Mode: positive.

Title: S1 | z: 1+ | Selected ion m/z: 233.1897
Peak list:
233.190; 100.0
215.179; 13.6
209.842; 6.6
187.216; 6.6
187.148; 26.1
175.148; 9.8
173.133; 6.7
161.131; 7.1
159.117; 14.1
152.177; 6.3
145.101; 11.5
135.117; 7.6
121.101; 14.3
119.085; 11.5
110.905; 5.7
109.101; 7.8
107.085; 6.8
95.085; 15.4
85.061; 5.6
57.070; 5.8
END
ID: The ion is C16H25O+. Estimated probability 1.00. tR 417 s.
Peak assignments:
233.190 C16H25O+ (precursor)
215.179 C16H23+ (H2O lost)
187.148 C14H19+ (C2H6O lost)
175.148 C13H19+ (C3H6O lost)
173.133 C13H17+ (C3H8O lost)
159.117 C12H15+ (C4H10O lost)
145.101 C11H13+ (C5H12O lost)
135.117 C10H15+ (C6H10O lost)
121.101 C9H13+
119.085 C9H11+
109.101 C8H13+
107.085 C8H11+
95.085 C7H11+
57.070 C4H9+

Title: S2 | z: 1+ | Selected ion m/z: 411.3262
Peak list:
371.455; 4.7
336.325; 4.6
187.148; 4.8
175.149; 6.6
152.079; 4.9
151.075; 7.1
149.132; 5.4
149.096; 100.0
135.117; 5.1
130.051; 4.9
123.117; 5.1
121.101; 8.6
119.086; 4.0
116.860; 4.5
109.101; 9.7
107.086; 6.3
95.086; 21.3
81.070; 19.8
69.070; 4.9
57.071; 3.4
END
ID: The ion is C28H43O2+. Estimated probability 0.99. tR 417 s.
Peak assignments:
187.148 C14H19+
175.149 C13H19+
151.075 C9H11O2+
149.132 C11H17+
149.096 C10H13O+
135.117 C10H15+
123.117 C9H15+
121.101 C9H13+
109.101 C8H13+
107.086 C8H11+
95.086 C7H11+
81.070 C6H9+
69.070 C5H9+

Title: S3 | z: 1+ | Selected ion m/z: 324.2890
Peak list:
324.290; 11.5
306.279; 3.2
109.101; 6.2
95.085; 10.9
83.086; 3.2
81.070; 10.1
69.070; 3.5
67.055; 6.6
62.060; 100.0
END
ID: [M+H]+ of NAE 18:2, C20H37NO2. Estimated probability 0.99. tR 417 s.
Peak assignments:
324.290 C20H38NO2+ (precursor)
109.101 C8H13+
95.085 C7H11+
81.070 C6H9+
67.055 C5H7+
62.060 C2H8NO+

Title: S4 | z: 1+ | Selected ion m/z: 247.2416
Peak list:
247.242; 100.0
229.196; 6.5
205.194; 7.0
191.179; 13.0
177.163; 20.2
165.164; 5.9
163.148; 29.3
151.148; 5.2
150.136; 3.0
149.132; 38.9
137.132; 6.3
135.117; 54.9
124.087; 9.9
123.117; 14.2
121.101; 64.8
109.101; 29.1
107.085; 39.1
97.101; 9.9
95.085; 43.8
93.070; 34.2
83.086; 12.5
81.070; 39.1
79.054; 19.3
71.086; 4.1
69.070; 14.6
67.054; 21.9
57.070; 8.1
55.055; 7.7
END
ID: The ion is C18H31+. Estimated probability 1.00. tR 418 s.
Peak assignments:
247.242 C18H31+ (precursor)
205.194 C15H25+ (C3H6 lost)
191.179 C14H23+ (C4H8 lost)
177.163 C13H21+ (C5H10 lost)
165.164 C12H21+ (C6H10 lost)
163.148 C12H19+ (C6H12 lost)
151.148 C11H19+ (C7H12 lost)
149.132 C11H17+ (C7H14 lost)
137.132 C10H17+
135.117 C10H15+
123.117 C9H15+
121.101 C9H13+
109.101 C8H13+
107.085 C8H11+
97.101 C7H13+
95.085 C7H11+
93.070 C7H9+
83.086 C6H11+
81.070 C6H9+
79.054 C6H7+
71.086 C5H11+
69.070 C5H9+
67.054 C5H7+
57.070 C4H9+
55.055 C4H7+

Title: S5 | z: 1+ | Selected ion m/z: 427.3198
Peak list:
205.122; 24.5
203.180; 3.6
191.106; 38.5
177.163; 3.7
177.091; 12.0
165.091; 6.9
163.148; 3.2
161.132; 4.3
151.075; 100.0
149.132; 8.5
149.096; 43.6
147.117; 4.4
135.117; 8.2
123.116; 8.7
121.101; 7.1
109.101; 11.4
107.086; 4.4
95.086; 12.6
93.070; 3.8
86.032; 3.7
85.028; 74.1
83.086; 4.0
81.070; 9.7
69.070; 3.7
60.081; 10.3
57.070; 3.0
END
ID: The ion is C28H43O3+. Estimated probability 0.98. tR 418 s.
Peak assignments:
205.122 C13H17O2+
191.106 C12H15O2+
177.091 C11H13O2+
165.091 C10H13O2+
161.132 C12H17+
151.075 C9H11O2+
149.132 C11H17+
149.096 C10H13O+
147.117 C11H15+
135.117 C10H15+
123.116 C9H15+
121.101 C9H13+
109.101 C8H13+
107.086 C8H11+
95.086 C7H11+
85.028 C4H5O2+
83.086 C6H11+
81.070 C6H9+

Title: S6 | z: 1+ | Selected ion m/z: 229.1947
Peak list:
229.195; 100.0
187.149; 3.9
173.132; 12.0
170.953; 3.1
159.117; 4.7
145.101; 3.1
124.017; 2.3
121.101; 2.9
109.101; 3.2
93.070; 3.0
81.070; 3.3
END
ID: The ion is C17H25+. Estimated probability 0.94. tR 419 s.
Candidates, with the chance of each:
CC1=C2CC(O)(C3=C(C)CCC3)CC(C)C2CC1 as [M+H-H2O]+, p=0.16
CC=CC=C(C)C=CC1=C(C)CC(O)CC1(C)C as [M+H-H2O]+, p=0.05
heptadeca-1,8,13,15-tetraen-11-yne, C=CCCCCCC=CCC#CC=CC=CC as [M+H]+, p=0.04
not listed, p=0.75
Peak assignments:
229.195 C17H25+ (precursor)
173.132 C13H17+ (C4H8 lost)
159.117 C12H15+ (C5H10 lost)
145.101 C11H13+ (C6H12 lost)
121.101 C9H13+
109.101 C8H13+
93.070 C7H9+
81.070 C6H9+

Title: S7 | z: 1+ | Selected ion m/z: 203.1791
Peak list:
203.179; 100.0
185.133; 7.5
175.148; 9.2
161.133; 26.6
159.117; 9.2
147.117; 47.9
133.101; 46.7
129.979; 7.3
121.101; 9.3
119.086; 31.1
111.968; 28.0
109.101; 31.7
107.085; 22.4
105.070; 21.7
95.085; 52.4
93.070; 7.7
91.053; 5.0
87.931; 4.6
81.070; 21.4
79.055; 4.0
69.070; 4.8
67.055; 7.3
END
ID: The ion is C15H23+. Estimated probability 1.00. tR 419 s.
Peak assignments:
203.179 C15H23+ (precursor)
175.148 C13H19+ (C2H4 lost)
161.133 C12H17+ (C3H6 lost)
159.117 C12H15+ (C3H8 lost)
147.117 C11H15+ (C4H8 lost)
133.101 C10H13+ (C5H10 lost)
121.101 C9H13+ (C6H10 lost)
119.086 C9H11+ (C6H12 lost)
109.101 C8H13+ (C7H10 lost)
107.085 C8H11+ (C7H12 lost)
105.070 C8H9+ (C7H14 lost)
95.085 C7H11+
93.070 C7H9+
91.053 C7H7+
81.070 C6H9+
69.070 C5H9+
67.055 C5H7+

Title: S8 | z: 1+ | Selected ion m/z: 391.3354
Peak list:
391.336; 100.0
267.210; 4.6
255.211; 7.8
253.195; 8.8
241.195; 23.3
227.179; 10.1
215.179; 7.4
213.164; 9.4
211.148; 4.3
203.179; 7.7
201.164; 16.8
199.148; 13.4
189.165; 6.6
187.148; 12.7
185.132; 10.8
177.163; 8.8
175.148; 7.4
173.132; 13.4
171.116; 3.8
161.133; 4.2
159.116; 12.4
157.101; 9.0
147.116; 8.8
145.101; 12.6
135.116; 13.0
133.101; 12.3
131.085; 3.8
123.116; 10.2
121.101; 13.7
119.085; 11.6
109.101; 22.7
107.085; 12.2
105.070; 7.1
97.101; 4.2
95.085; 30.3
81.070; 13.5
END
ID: The ion is C29H43+. This ion alone may not settle the call. Estimated probability 0.98. tR 422 s.
Peak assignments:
391.336 C29H43+ (precursor)
267.210 C20H27+
255.211 C19H27+
253.195 C19H25+
241.195 C18H25+
227.179 C17H23+
215.179 C16H23+
213.164 C16H21+
211.148 C16H19+
203.179 C15H23+
201.164 C15H21+
199.148 C15H19+
187.148 C14H19+
185.132 C14H17+
177.163 C13H21+
175.148 C13H19+
173.132 C13H17+
171.116 C13H15+
161.133 C12H17+
159.116 C12H15+
157.101 C12H13+
147.116 C11H15+
145.101 C11H13+
135.116 C10H15+
133.101 C10H13+
131.085 C10H11+
123.116 C9H15+
121.101 C9H13+
119.085 C9H11+
109.101 C8H13+
107.085 C8H11+
105.070 C8H9+
97.101 C7H13+
95.085 C7H11+
81.070 C6H9+

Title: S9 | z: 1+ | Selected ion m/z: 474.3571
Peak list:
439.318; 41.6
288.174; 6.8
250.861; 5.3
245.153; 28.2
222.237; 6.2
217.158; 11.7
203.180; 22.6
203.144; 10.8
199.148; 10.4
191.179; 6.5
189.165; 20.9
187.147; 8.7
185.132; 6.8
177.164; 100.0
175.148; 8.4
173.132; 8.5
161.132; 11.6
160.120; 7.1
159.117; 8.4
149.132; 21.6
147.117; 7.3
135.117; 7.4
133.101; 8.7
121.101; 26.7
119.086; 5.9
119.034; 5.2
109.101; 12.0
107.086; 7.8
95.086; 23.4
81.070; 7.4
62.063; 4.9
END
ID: Likely formula C29H44O4 ([M+NH4]+, ion C29H48NO4+). Estimated probability 0.97. tR 423 s.
Candidates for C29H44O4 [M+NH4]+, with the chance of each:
CC(C)=CCCC1=C2C(CC3(C)C2CC(O)C2C4(C)CCC(O)C(C)C4CCC23C)OC1=O, p=0.18
CC12CCC(C(=O)O)CC1C1=CC(=O)C3C4(C)CCC(O)C(C)(C)C4CCC3(C)C1(C)CC2, p=0.05
not listed, p=0.77
Peak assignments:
245.153 C16H21O2+
217.158 C15H21O+
203.180 C15H23+
199.148 C15H19+
191.179 C14H23+
187.147 C14H19+
185.132 C14H17+
177.164 C13H21+
175.148 C13H19+
173.132 C13H17+
161.132 C12H17+
159.117 C12H15+
149.132 C11H17+
147.117 C11H15+
135.117 C10H15+
133.101 C10H13+
121.101 C9H13+
119.086 C9H11+
119.034 C4H7O4+
109.101 C8H13+
107.086 C8H11+
95.086 C7H11+
81.070 C6H9+

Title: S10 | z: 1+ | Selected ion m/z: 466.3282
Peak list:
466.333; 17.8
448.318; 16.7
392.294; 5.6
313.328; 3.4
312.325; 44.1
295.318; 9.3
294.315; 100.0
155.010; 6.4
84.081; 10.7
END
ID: Likely formula C23H48NO6P ([M+H]+, ion C23H49NO6P+). Class: Glycerophospholipids. Estimated probability 0.95. tR 423 s.
Peak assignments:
466.333 C23H49NO6P+ (precursor)
448.318 C23H47NO5P+ (H2O lost)
312.325 C20H42NO+
294.315 C20H40N+
155.010 C3H8O5P+
84.081 C5H10N+

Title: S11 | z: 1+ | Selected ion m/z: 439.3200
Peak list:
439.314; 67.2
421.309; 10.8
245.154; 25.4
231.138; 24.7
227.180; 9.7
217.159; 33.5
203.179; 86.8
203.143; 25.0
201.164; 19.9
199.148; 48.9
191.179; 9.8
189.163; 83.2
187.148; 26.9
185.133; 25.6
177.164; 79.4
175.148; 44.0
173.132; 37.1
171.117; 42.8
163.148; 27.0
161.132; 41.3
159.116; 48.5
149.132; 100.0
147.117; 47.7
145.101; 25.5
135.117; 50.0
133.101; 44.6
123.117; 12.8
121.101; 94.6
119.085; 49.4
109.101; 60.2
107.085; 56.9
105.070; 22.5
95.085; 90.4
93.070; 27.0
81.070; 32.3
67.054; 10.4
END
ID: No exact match. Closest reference: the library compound, CC(=CCCC(C)C1CCC2(C)C3=CCC4C(C)(C)C(=O)CCC4(C)C3CCC12C)C(=O)O ([M+H-H2O]+ 437.3414), shifted by +1.9793 (+O -CH2). 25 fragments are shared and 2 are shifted. That gives C29H43O3+. Treat the relationship as a lead only. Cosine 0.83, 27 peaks. Co-elutes with S9, which gives this ion as a fragment: possibly formed in the source. tR 424 s.
Peak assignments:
217.159 C15H21O+
203.179 C15H23+
203.143 C14H19O+
201.164 C15H21+
189.163 C14H21+
187.148 C14H19+
185.133 C14H17+
175.148 C13H19+
173.132 C13H17+
171.117 C13H15+
163.148 C12H19+
161.132 C12H17+
159.116 C12H15+
149.132 C11H17+
147.117 C11H15+
145.101 C11H13+
135.117 C10H15+
133.101 C10H13+
123.117 C9H15+
121.101 C9H13+
119.085 C9H11+
109.101 C8H13+
107.085 C8H11+
105.070 C8H9+
95.085 C7H11+
93.070 C7H9+
81.070 C6H9+
67.054 C5H7+

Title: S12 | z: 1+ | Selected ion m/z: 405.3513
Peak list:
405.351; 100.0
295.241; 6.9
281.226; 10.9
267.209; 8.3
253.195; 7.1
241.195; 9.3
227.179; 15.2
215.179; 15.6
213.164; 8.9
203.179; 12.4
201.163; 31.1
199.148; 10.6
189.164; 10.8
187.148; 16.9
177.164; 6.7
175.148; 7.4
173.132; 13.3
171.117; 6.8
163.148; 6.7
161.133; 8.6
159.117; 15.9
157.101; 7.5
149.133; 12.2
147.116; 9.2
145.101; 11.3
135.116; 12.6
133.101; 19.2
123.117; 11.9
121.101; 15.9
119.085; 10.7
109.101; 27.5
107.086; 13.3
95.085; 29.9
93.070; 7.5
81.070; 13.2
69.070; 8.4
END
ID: The ion is C30H45+. Estimated probability 0.98. tR 426 s.
Peak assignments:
405.351 C30H45+ (precursor)
295.241 C22H31+
281.226 C21H29+
267.209 C20H27+
253.195 C19H25+
241.195 C18H25+
227.179 C17H23+
215.179 C16H23+
213.164 C16H21+
203.179 C15H23+
201.163 C15H21+
199.148 C15H19+
189.164 C14H21+
187.148 C14H19+
177.164 C13H21+
175.148 C13H19+
173.132 C13H17+
171.117 C13H15+
163.148 C12H19+
161.133 C12H17+
159.117 C12H15+
157.101 C12H13+
149.133 C11H17+
147.116 C11H15+
145.101 C11H13+
135.116 C10H15+
133.101 C10H13+
123.117 C9H15+
121.101 C9H13+
119.085 C9H11+
109.101 C8H13+
107.086 C8H11+
95.085 C7H11+
93.070 C7H9+
81.070 C6H9+
69.070 C5H9+

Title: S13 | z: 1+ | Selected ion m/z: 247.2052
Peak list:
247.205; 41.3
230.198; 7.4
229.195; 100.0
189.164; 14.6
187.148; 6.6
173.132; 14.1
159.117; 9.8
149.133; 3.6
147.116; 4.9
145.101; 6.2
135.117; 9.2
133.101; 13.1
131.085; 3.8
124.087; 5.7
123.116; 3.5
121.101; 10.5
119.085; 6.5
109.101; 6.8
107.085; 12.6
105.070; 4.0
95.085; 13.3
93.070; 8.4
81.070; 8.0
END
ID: The ion is C17H27O+. Estimated probability 1.00. tR 426 s.
Candidates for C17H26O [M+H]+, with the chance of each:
CC(=O)CC1(C)C2CC3(CC=C2C)C(C)CCC13, p=0.13
CCC=CCC=CCC=CCC=CCCC(C)=O (in silico), p=0.03
not listed, p=0.84
Peak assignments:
247.205 C17H27O+ (precursor)
229.195 C17H25+ (H2O lost)
189.164 C14H21+ (C3H6O lost)
187.148 C14H19+ (C3H8O lost)
173.132 C13H17+ (C4H10O lost)
159.117 C12H15+ (C5H12O lost)
147.116 C11H15+
145.101 C11H13+
135.117 C10H15+
133.101 C10H13+
121.101 C9H13+
119.085 C9H11+
109.101 C8H13+
107.085 C8H11+
105.070 C8H9+
95.085 C7H11+
93.070 C7H9+
81.070 C6H9+

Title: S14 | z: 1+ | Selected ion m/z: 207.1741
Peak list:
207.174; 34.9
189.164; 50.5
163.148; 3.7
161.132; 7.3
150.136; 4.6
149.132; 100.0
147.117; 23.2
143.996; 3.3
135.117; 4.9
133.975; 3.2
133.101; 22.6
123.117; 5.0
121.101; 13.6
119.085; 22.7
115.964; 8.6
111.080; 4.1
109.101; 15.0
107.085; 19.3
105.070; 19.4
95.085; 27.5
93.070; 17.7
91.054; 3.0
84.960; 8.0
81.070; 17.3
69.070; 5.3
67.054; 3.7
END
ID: The ion is C14H23O+. Estimated probability 1.00. tR 426 s.
Candidates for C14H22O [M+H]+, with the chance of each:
alpha-Irone, CC(=O)C=CC1C(C)=CCC(C)C1(C)C, p=0.10
not listed, p=0.90
Peak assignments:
207.174 C14H23O+ (precursor)
189.164 C14H21+ (H2O lost)
161.132 C12H17+ (C2H6O lost)
149.132 C11H17+ (C3H6O lost)
147.117 C11H15+ (C3H8O lost)
135.117 C10H15+ (C4H8O lost)
133.101 C10H13+ (C4H10O lost)
123.117 C9H15+ (C5H8O lost)
121.101 C9H13+ (C5H10O lost)
119.085 C9H11+ (C5H12O lost)
111.080 C7H11O+ (C7H12 lost)
109.101 C8H13+ (C6H10O lost)
107.085 C8H11+
105.070 C8H9+
95.085 C7H11+
93.070 C7H9+
81.070 C6H9+
69.070 C5H9+

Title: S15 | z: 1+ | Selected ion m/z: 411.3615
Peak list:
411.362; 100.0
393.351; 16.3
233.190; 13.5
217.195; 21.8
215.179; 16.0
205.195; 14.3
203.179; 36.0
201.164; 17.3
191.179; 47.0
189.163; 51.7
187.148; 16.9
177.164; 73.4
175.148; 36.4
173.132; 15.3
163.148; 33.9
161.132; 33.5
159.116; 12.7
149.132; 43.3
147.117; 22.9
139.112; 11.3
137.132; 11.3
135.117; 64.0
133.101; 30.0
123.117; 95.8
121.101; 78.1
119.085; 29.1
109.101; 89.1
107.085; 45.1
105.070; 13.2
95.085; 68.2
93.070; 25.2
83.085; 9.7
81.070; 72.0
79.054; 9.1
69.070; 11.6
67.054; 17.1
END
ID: The ion is C29H47O+. Estimated probability 1.00. tR 427 s.
Peak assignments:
411.362 C29H47O+ (precursor)
393.351 C29H45+ (H2O lost)
233.190 C16H25O+
217.195 C16H25+
215.179 C16H23+
205.195 C15H25+
203.179 C15H23+
201.164 C15H21+
191.179 C14H23+
189.163 C14H21+
187.148 C14H19+
177.164 C13H21+
175.148 C13H19+
173.132 C13H17+
163.148 C12H19+
161.132 C12H17+
159.116 C12H15+
149.132 C11H17+
147.117 C11H15+
139.112 C9H15O+
137.132 C10H17+
135.117 C10H15+
133.101 C10H13+
123.117 C9H15+
121.101 C9H13+
119.085 C9H11+
109.101 C8H13+
107.085 C8H11+
105.070 C8H9+
95.085 C7H11+
93.070 C7H9+
83.085 C6H11+
81.070 C6H9+
79.054 C6H7+
69.070 C5H9+
67.054 C5H7+

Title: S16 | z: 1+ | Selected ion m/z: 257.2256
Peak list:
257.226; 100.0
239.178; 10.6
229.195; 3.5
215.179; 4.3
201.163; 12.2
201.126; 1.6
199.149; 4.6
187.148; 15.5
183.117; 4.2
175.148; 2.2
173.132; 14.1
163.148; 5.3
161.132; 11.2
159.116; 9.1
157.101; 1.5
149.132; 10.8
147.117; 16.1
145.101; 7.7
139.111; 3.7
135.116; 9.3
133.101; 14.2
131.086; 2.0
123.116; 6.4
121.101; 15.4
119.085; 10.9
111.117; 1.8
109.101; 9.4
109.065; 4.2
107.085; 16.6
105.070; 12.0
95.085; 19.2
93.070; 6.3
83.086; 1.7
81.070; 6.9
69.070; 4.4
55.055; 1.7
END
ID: The ion is C19H29+. Estimated probability 1.00. tR 427 s.
Peak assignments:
257.226 C19H29+ (precursor)
229.195 C17H25+ (C2H4 lost)
215.179 C16H23+ (C3H6 lost)
201.163 C15H21+ (C4H8 lost)
199.149 C15H19+ (C4H10 lost)
187.148 C14H19+ (C5H10 lost)
175.148 C13H19+ (C6H10 lost)
173.132 C13H17+ (C6H12 lost)
163.148 C12H19+ (C7H10 lost)
161.132 C12H17+ (C7H12 lost)
159.116 C12H15+ (C7H14 lost)
157.101 C12H13+
149.132 C11H17+
147.117 C11H15+
145.101 C11H13+
135.116 C10H15+
133.101 C10H13+
131.086 C10H11+
123.116 C9H15+
121.101 C9H13+
119.085 C9H11+
111.117 C8H15+
109.101 C8H13+
107.085 C8H11+
105.070 C8H9+
95.085 C7H11+
93.070 C7H9+
83.086 C6H11+
81.070 C6H9+
69.070 C5H9+
55.055 C4H7+

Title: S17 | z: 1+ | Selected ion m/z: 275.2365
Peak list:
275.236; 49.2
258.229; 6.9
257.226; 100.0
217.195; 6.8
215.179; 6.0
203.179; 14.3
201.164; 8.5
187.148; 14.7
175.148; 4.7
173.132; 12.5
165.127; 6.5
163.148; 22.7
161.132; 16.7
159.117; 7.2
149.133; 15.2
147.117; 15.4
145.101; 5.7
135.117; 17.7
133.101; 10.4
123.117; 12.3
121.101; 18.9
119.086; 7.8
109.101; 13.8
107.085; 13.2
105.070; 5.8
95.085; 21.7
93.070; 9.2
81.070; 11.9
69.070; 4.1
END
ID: The ion is C19H31O+. Estimated probability 1.00. tR 427 s.
Peak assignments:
275.236 C19H31O+ (precursor)
257.226 C19H29+ (H2O lost)
217.195 C16H25+ (C3H6O lost)
215.179 C16H23+ (C3H8O lost)
203.179 C15H23+ (C4H8O lost)
201.164 C15H21+ (C4H10O lost)
187.148 C14H19+ (C5H12O lost)
175.148 C13H19+
173.132 C13H17+
165.127 C11H17O+
163.148 C12H19+
161.132 C12H17+
159.117 C12H15+
149.133 C11H17+
147.117 C11H15+
145.101 C11H13+
135.117 C10H15+
133.101 C10H13+
123.117 C9H15+
121.101 C9H13+
119.086 C9H11+
109.101 C8H13+
107.085 C8H11+
105.070 C8H9+
95.085 C7H11+
93.070 C7H9+
81.070 C6H9+
69.070 C5H9+

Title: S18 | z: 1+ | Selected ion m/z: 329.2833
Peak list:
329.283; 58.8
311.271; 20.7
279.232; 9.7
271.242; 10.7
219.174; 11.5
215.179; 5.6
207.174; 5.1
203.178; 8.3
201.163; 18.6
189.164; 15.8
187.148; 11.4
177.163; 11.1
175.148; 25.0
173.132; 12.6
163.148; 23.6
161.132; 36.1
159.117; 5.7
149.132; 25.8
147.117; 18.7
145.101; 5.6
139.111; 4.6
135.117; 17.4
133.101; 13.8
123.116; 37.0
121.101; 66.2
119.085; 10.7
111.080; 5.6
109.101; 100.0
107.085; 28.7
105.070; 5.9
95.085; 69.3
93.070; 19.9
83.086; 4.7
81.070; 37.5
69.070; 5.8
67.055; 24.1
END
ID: The ion is C23H37O+. Estimated probability 0.92. tR 427 s.
Peak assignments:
329.283 C23H37O+ (precursor)
271.242 C20H31+ (C3H6O lost)
219.174 C15H23O+
215.179 C16H23+
207.174 C14H23O+
189.164 C14H21+
187.148 C14H19+
177.163 C13H21+
175.148 C13H19+
173.132 C13H17+
163.148 C12H19+
161.132 C12H17+
159.117 C12H15+
149.132 C11H17+
147.117 C11H15+
145.101 C11H13+
139.111 C9H15O+
135.117 C10H15+
133.101 C10H13+
123.116 C9H15+
121.101 C9H13+
119.085 C9H11+
111.080 C7H11O+
109.101 C8H13+
107.085 C8H11+
105.070 C8H9+
95.085 C7H11+
93.070 C7H9+
83.086 C6H11+
81.070 C6H9+
69.070 C5H9+
67.055 C5H7+

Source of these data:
Organism or sample type: Mus musculus
Acquired on: Q Exactive
Sample: extract: methanol-water (1:1); strain: C57BL/6N; method: C18 reverse phase, positive mode, Q Exactive; latitude and longitude as deposited: 42.06 N, 87.67 W; treatment: MV; sleep: sleep deprivation; time: pre sleep deprivation; material: stool
Dataset: ONR Primary - Stool
Tags: sleep, GNPS, ONR, Stool, Metabolomics
Accession: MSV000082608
